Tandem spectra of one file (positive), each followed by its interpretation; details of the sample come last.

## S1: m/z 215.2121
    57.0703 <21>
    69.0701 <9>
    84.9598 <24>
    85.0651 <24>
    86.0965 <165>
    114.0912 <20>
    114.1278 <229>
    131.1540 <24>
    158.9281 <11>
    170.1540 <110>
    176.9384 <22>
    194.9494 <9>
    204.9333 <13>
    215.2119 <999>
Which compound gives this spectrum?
C12H27N2O+; most likely C12H26N2O as [M+H]+. No structure assigned. (p = 1.00). RT = 99 s.
Annotated peaks: 57.0703 = C4H9+; 85.0651 = C5H9O+; 86.0965 = C5H12N+; 114.0912 = C6H12NO+; 114.1278 = C7H16N+; 131.1540 = C7H19N2+ (loss of C5H8O); 170.1540 = C10H20NO+ (loss of C2H7N); 215.2119 = precursor

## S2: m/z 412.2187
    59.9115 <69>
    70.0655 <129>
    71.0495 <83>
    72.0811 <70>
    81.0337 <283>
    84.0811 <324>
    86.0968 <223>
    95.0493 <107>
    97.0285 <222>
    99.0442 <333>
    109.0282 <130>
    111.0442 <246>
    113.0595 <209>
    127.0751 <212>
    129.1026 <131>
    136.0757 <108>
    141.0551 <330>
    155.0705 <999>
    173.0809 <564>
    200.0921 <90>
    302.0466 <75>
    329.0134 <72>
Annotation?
Composition C17H34NO10+; not identified further. (p = 0.94). RT = 164 s.
Annotated peaks: 71.0495 = C4H7O+; 81.0337 = C5H5O+; 95.0493 = C6H7O+; 97.0285 = C5H5O2+; 99.0442 = C5H7O2+; 109.0282 = C6H5O2+; 111.0442 = C6H7O2+; 113.0595 = C6H9O2+; 127.0751 = C7H11O2+; 141.0551 = C7H9O3+; 155.0705 = C8H11O3+; 173.0809 = C8H13O4+; 200.0921 = C9H14NO4+

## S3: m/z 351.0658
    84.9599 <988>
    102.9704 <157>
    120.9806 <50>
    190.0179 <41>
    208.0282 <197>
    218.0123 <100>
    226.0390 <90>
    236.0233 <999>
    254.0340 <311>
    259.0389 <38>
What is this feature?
No confident match or formula. RT = 147 s

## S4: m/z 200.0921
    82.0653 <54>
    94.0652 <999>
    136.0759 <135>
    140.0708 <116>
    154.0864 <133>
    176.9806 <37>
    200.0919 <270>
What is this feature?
C9H14NO4+; most likely C9H13NO4 as [M+H]+. No structure assigned. (p = 0.92). RT = 132 s.
Annotated peaks: 82.0653 = C5H8N+; 94.0652 = C6H8N+; 136.0759 = C8H10NO+ (loss of CH2O2 + H2O); 140.0708 = C7H10NO2+ (loss of C2H4O2); 154.0864 = C8H12NO2+ (loss of CH2O2); 200.0919 = precursor

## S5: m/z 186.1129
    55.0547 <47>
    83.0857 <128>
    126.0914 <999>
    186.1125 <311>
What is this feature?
Composition C9H16NO3+; not identified further. (p = 0.99). RT = 161 s.
Annotated peaks: 55.0547 = C4H7+; 83.0857 = C6H11+; 126.0914 = C7H12NO+ (loss of C2H4O2); 186.1125 = precursor

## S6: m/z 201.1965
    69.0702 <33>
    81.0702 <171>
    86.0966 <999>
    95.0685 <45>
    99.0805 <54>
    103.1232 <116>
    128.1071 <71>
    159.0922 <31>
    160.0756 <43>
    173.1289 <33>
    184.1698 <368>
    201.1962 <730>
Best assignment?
C11H24N2O, [M+H]+, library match (level 2). SMILES CCCCCC(=O)NCCCCCN. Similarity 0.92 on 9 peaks. RT = 128 s.
Annotated peaks: 69.0702 = C5H9+; 81.0702 = C6H9+; 86.0966 = C5H12N+ (piece *CCCCCN); 99.0805 = C6H11O+ (piece *C(=O)CCCCC); 103.1232 = C5H15N2+ (piece *NCCCCCN); 128.1071 = C7H14NO+ (piece *CNC(=O)CCCCC); 184.1698 = C11H22NO+ (loss of NH3); 201.1962 = precursor

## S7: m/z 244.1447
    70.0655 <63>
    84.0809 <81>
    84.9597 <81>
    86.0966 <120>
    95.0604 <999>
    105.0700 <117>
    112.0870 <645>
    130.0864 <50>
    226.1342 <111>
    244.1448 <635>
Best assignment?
C14H18N3O+; most likely C14H17N3O as [M+H]+. No structure assigned. (p = 0.99). RT = 125 s.
Annotated peaks: 70.0655 = C4H8N+; 84.0809 = C5H10N+; 86.0966 = C5H12N+; 95.0604 = C5H7N2+; 105.0700 = C8H9+; 112.0870 = C5H10N3+; 226.1342 = C14H16N3+ (loss of H2O); 244.1448 = precursor

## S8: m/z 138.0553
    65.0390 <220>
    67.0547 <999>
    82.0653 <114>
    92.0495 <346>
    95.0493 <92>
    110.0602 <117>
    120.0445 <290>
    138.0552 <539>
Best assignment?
Composition C7H8NO2+; not identified further. (p = 1.00). RT = 164 s.
Annotated peaks: 65.0390 = C5H5+ (loss of C2H3NO2); 67.0547 = C5H7+ (loss of C2HNO2); 82.0653 = C5H8N+ (loss of C2O2); 92.0495 = C6H6N+ (loss of CH2O2); 95.0493 = C6H7O+ (loss of HNCO); 110.0602 = C6H8NO+ (loss of CO); 120.0445 = C7H6NO+ (loss of H2O); 138.0552 = precursor

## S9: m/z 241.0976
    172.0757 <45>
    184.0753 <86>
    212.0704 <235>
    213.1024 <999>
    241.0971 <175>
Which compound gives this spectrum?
Level 4: C14H12N2O2 | [M+H]+. RT = 143 s.
Annotated peaks: 172.0757 = C11H10NO+ (loss of C3H3NO); 184.0753 = C12H10NO+ (loss of C2H3NO); 212.0704 = C13H10NO2+ (loss of CH3N); 213.1024 = C13H13N2O+ (loss of CO); 241.0971 = precursor

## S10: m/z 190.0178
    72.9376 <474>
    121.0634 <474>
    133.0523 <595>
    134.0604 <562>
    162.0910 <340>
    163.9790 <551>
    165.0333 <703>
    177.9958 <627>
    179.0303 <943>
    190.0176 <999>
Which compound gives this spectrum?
No confident match or formula. RT = 148 s

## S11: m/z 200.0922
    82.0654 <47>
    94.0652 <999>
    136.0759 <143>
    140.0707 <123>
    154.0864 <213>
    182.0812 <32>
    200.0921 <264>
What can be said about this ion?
Composition C9H14NO4+; not identified further. (p = 1.00). RT = 155 s.
Annotated peaks: 82.0654 = C5H8N+; 94.0652 = C6H8N+; 136.0759 = C8H10NO+ (loss of CH2O2 + H2O); 140.0707 = C7H10NO2+ (loss of C2H4O2); 154.0864 = C8H12NO2+ (loss of CH2O2); 200.0921 = precursor

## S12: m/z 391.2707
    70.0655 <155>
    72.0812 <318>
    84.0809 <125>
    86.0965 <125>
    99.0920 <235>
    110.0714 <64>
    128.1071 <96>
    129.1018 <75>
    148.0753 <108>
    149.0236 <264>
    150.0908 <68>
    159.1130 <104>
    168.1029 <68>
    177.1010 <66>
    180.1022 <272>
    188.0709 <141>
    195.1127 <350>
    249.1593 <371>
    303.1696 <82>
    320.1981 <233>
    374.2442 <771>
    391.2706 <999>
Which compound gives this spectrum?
Ion C21H35N4O3+; neutral C21H34N4O3, RDBE 7; structure open. RT = 163 s.
Annotated peaks: 70.0655 = C4H8N+; 72.0812 = C4H10N+; 84.0809 = C5H10N+; 86.0965 = C5H12N+; 99.0920 = C5H11N2+; 110.0714 = C5H8N3+; 128.1071 = C7H14NO+; 129.1018 = C6H13N2O+; 148.0753 = C9H10NO+; 149.0236 = C8H5O3+; 150.0908 = C9H12NO+; 159.1130 = C7H15N2O2+; 168.1029 = C9H14NO2+; 180.1022 = C10H14NO2+; 188.0709 = C11H10NO2+; 195.1127 = C10H15N2O2+; 249.1593 = C14H21N2O2+; 303.1696 = C17H23N2O3+ (loss of C4H12N2); 374.2442 = C21H32N3O3+ (loss of NH3); 391.2706 = precursor

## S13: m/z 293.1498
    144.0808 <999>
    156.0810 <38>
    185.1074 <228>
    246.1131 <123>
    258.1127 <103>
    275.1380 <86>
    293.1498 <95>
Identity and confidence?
C15H21N2O4+; most likely C15H20N2O4 as [M+H]+. No structure assigned. (p = 0.81). RT = 105 s.
Annotated peaks: 144.0808 = C10H10N+; 185.1074 = C12H13N2+; 246.1131 = C14H16NO3+ (loss of CH5NO); 258.1127 = C15H16NO3+ (loss of H2O + NH3); 293.1498 = precursor
Chance of each structure for C15H20N2O4 [M+H]+: 2-[2-(1H-indol-3-yl)ethylamino]oxane-3,4,5-triol, OC1COC(NCCc2c[nH]c3ccccc23)C(O)C1O: 0.08; OCC(O)C(O)C(O)C1NCCc2c1[nH]c1ccccc21 (in silico): 0.08; something else: 0.84

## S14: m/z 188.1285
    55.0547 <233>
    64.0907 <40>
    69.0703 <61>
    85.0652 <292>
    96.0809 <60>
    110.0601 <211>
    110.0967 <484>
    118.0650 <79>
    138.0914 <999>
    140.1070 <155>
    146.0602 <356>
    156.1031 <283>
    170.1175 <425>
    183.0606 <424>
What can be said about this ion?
C9H18NO3+; most likely C9H17NO3 as [M+H]+. No structure assigned. (p = 0.93). RT = 155 s.
Annotated peaks: 55.0547 = C4H7+; 69.0703 = C5H9+; 85.0652 = C5H9O+; 96.0809 = C6H10N+ (loss of C3H8O3); 110.0601 = C6H8NO+ (loss of C3H10O2); 110.0967 = C7H12N+ (loss of C2H6O3); 118.0650 = C8H8N+ (loss of CH10O3); 138.0914 = C8H12NO+ (loss of CH6O2); 140.1070 = C8H14NO+ (loss of CH4O2); 170.1175 = C9H16NO2+ (loss of H2O)

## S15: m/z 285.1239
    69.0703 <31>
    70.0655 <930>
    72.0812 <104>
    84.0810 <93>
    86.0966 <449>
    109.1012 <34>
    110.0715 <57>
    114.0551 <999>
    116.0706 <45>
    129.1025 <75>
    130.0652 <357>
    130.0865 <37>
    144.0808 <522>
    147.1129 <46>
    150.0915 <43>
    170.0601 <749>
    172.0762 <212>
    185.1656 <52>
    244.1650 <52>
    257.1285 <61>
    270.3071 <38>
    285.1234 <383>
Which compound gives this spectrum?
Composition C16H17N2O3+; not identified further. (p = 0.99). RT = 152 s.
Annotated peaks: 70.0655 = C4H8N+; 72.0812 = C4H10N+; 84.0810 = C5H10N+; 114.0551 = C5H8NO2+; 116.0706 = C5H10NO2+; 130.0652 = C9H8N+; 144.0808 = C10H10N+; 150.0915 = C9H12NO+; 170.0601 = C11H8NO+; 172.0762 = C11H10NO+; 257.1285 = C15H17N2O2+ (loss of CO); 285.1234 = precursor
Chance of each structure for C16H18N2O4 [M+H-H2O]+: O=C(O)C1CCCN1C(=O)C(O)Cc1c[nH]c2ccccc12 (in silico): 0.13; something else: 0.87

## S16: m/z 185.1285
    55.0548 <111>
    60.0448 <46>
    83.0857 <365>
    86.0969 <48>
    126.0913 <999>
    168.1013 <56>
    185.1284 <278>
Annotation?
Composition C9H17N2O2+; not identified further. (p = 0.94). RT = 97 s.
Annotated peaks: 55.0548 = C4H7+; 60.0448 = C2H6NO+; 83.0857 = C6H11+; 86.0969 = C5H12N+ (loss of C4H5NO2); 126.0913 = C7H12NO+ (loss of C2H5NO); 168.1013 = C9H14NO2+ (loss of NH3); 185.1284 = precursor

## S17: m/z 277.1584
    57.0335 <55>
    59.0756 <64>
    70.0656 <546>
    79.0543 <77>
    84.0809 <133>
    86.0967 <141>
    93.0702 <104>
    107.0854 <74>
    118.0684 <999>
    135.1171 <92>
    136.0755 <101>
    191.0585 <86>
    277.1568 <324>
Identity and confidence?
C12H25N2O3S+; most likely C12H24N2O3S as [M+H]+. No structure assigned. (p = 0.96). RT = 130 s.
Annotated peaks: 57.0335 = C3H5O+; 70.0656 = C4H8N+; 79.0543 = C6H7+; 84.0809 = C5H10N+; 86.0967 = C5H12N+; 93.0702 = C7H9+; 107.0854 = C8H11+; 118.0684 = C5H12NS+; 135.1171 = C10H15+; 136.0755 = C8H10NO+; 277.1568 = precursor

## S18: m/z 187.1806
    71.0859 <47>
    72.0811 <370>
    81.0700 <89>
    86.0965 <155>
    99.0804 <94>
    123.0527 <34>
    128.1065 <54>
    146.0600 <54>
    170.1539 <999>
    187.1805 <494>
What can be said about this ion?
[M+H]+ of putrescine-C6:0 (C10H22N2O); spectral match. O=C(CCCCC)NCCCCN. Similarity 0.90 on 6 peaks. RT = 99 s.
Annotated peaks: 71.0859 = C5H11+ (piece *CCCCC); 72.0811 = C4H10N+ (piece *CCCCN); 81.0700 = C6H9+; 99.0804 = C6H11O+ (piece *C(=O)CCCCC); 128.1065 = C7H14NO+ (piece *CNC(=O)CCCCC); 170.1539 = C10H20NO+ (loss of NH3); 187.1805 = precursor

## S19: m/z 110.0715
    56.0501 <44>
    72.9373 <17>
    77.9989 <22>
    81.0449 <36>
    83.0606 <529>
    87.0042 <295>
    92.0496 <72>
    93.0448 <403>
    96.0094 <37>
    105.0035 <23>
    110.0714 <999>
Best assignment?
C5H8N3+; most likely C5H7N3 as [M+H]+. No structure assigned. (p = 0.93). RT = 170 s.
Annotated peaks: 56.0501 = C3H6N+ (loss of C2H2N2); 81.0449 = C4H5N2+ (loss of CH3N); 83.0606 = C4H7N2+ (loss of HCN); 93.0448 = C5H5N2+ (loss of NH3); 110.0714 = precursor
Chance of each structure for C5H7N3 [M+H]+: 3,4-diaminopyridine, N=c1cc[nH]cc1N: 0.10; 3-methylpyrazin-2-amine, Cc1nccnc1N: 0.04; something else: 0.86

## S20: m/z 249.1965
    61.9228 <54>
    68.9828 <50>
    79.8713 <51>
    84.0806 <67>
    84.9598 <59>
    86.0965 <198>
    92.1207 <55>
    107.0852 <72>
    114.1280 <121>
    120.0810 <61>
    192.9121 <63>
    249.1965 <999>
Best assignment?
C15H25N2O+; most likely C15H24N2O as [M+H]+. No structure assigned. (p = 0.96). RT = 124 s.
Annotated peaks: 84.0806 = C5H10N+; 86.0965 = C5H12N+; 107.0852 = C8H11+; 114.1280 = C7H16N+; 120.0810 = C8H10N+; 249.1965 = precursor
Chance of each structure for C15H24N2O [M+H]+: Trimecaine, CCN(CC)CC(=O)Nc1c(C)cc(C)cc1C: 0.31; something else: 0.69

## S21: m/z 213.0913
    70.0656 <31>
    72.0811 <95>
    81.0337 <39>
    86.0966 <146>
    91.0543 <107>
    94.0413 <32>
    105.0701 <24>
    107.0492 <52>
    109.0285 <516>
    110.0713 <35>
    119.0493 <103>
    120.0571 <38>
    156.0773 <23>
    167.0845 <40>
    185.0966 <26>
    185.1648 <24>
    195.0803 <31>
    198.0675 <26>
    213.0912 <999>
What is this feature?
Precursor ion composition C14H13O2+; no structure assigned. RT = 170 s.
Annotated peaks: 81.0337 = C5H5O+; 91.0543 = C7H7+; 105.0701 = C8H9+; 107.0492 = C7H7O+; 109.0285 = C6H5O2+; 119.0493 = C8H7O+ (loss of C6H6O); 185.0966 = C13H13O+ (loss of CO); 195.0803 = C14H11O+ (loss of H2O); 213.0912 = precursor

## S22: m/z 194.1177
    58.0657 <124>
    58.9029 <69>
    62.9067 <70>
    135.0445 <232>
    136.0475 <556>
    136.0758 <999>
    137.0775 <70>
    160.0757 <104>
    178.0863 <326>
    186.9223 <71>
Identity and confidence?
C11H16NO2+; most likely C11H15NO2 as [M+H]+. No structure assigned. (p = 0.91). RT = 102 s.
Annotated peaks: 58.0657 = C3H8N+; 135.0445 = C8H7O2+ (loss of C3H9N); 136.0758 = C8H10NO+ (loss of C3H6O); 160.0757 = C10H10NO+ (loss of CH6O); 178.0863 = C10H12NO2+ (loss of CH4)
Chance of each structure for C11H15NO2 [M+H]+: 4-(4-methoxyanilino)butan-2-one, COc1ccc(NCCC(C)=O)cc1: 0.11; something else: 0.89

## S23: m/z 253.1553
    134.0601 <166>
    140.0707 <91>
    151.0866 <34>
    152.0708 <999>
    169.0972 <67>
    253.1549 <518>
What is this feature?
C13H21N2O3+; most likely C13H20N2O3 as [M+H]+. No structure assigned. (p = 0.95). RT = 154 s.
Annotated peaks: 134.0601 = C8H8NO+; 140.0707 = C7H10NO2+; 152.0708 = C8H10NO2+; 169.0972 = C8H13N2O2+ (loss of C5H8O); 253.1549 = precursor

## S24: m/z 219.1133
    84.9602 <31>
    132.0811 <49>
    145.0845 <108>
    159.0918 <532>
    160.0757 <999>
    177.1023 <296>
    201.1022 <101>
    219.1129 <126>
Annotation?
C12H15N2O2+; most likely C12H14N2O2 as [M+H]+. No structure assigned. Likely class: Indoles and derivatives. (p = 1.00). RT = 122 s.
Annotated peaks: 132.0811 = C9H10N+ (loss of C3H5NO2); 159.0918 = C10H11N2+ (loss of C2H4O2); 160.0757 = C10H10NO+ (loss of C2H5NO); 177.1023 = C10H13N2O+ (loss of C2H2O); 201.1022 = C12H13N2O+ (loss of H2O); 219.1129 = precursor
Chance of each structure for C12H14N2O2 [M+H]+: N-Acetylserotonin, CC(=O)NCCc1c[nH]c2ccc(O)cc12: 0.11; 3a-acetoxyl-1,2,3,3a,8,8a-hexahydropyrrolo-[2,3-b]indol, CC(=O)OC12CCNC1Nc1ccccc12: 0.03; something else: 0.86

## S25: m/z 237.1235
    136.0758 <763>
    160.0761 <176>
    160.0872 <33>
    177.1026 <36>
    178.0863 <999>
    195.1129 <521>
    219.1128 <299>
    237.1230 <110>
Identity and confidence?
C12H17N2O3+; most likely C12H16N2O3 as [M+H]+. No structure assigned. (p = 0.75). RT = 98 s.
Annotated peaks: 136.0758 = C8H10NO+; 160.0761 = C10H10NO+ (loss of C2H7NO2); 178.0863 = C10H12NO2+ (loss of C2H5NO); 195.1129 = C10H15N2O2+ (loss of C2H2O); 219.1128 = C12H15N2O2+ (loss of H2O); 237.1230 = precursor

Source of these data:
Source given for the study: environmental samples
Instrument: Q Exactive
Study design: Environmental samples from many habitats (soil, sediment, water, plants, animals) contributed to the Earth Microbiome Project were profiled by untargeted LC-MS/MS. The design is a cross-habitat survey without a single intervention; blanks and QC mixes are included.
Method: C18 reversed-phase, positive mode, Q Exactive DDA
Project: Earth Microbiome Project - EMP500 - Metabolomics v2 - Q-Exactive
